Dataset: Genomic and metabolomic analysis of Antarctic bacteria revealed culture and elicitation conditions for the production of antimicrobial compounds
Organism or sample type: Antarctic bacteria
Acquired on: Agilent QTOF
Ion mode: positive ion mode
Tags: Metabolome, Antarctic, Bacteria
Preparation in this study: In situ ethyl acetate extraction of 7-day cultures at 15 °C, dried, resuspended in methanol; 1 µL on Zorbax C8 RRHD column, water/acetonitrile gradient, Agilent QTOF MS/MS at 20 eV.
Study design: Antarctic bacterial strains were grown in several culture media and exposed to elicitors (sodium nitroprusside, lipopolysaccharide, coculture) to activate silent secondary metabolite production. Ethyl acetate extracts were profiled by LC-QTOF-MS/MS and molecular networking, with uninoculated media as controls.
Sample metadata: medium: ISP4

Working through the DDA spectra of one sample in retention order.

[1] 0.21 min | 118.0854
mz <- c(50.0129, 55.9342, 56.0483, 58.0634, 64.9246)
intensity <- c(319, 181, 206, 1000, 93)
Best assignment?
Fragments: 58.0634 C3H8N+, 56.0483 C3H6N+. The ion is C5H12NO2+.

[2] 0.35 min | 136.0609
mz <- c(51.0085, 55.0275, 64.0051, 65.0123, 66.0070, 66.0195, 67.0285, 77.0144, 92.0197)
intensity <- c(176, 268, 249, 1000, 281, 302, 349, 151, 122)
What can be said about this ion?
Assigned ions: 77.0144 C4HN2+, 67.0285 C3H3N2+, 65.0123 C3HN2+, 55.0275 C2H3N2+. The ion is C5H6N5+.

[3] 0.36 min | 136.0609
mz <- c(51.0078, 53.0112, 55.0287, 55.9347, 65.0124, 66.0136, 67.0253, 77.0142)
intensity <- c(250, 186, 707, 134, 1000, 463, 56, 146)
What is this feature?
Main product ions: 77.0142 C4HN2+, 65.0124 C3HN2+, 55.0287 C2H3N2+. The ion is C5H6N5+.

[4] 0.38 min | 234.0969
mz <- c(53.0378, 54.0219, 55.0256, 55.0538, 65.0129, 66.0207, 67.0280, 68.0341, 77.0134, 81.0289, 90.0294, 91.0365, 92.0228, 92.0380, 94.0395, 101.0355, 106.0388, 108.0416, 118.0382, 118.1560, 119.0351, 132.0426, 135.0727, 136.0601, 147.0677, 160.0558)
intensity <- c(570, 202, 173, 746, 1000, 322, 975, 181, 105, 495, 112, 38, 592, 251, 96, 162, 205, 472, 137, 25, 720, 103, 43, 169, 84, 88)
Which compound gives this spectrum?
Peaks explained: 119.0351 C5H3N4+, 67.0280 C3H3N2+, 65.0129 C3HN2+, 55.0538 C4H7+. Likely formula C10H11N5O2 ([M+H]+, ion C10H12N5O2+).

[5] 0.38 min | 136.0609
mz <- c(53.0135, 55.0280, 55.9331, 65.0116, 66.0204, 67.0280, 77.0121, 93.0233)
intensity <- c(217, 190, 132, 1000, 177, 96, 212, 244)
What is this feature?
Peaks explained: 65.0116 C3HN2+, 53.0135 C2HN2+. The ion is C5H6N5+.

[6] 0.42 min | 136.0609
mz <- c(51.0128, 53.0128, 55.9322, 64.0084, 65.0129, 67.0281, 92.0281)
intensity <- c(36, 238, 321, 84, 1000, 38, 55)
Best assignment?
Fragments: 65.0129 C3HN2+, 53.0128 C2HN2+. The ion is C5H6N5+.

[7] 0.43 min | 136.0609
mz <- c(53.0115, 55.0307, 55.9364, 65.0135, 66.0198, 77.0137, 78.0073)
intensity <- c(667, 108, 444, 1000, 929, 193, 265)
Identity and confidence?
Peaks explained: 78.0073 C3N3+, 65.0135 C3HN2+. The ion is C5H6N5+.

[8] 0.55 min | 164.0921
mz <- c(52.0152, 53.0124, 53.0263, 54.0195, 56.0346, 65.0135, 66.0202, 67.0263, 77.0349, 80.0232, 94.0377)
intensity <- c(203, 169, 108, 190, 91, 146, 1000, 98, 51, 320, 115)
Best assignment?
Fragment formulas: 80.0232 C3H2N3+, 53.0124 C2HN2+. Likely formula C7H9N5 ([M+H]+, ion C7H10N5+).
Structure candidates for C7H9N5 [M+H]+, most likely first: 6-dimethylaminopurine, CN(C)c1ncnc2nc[nH]c12 44%; N-ethyl-7H-purin-6-amine, CCNc1ncnc2nc[nH]c12 3%; N,N-dimethylpurin-4-amine, CN(C)C12N=CN=CC1=NC=N2 3%; none of these 50%
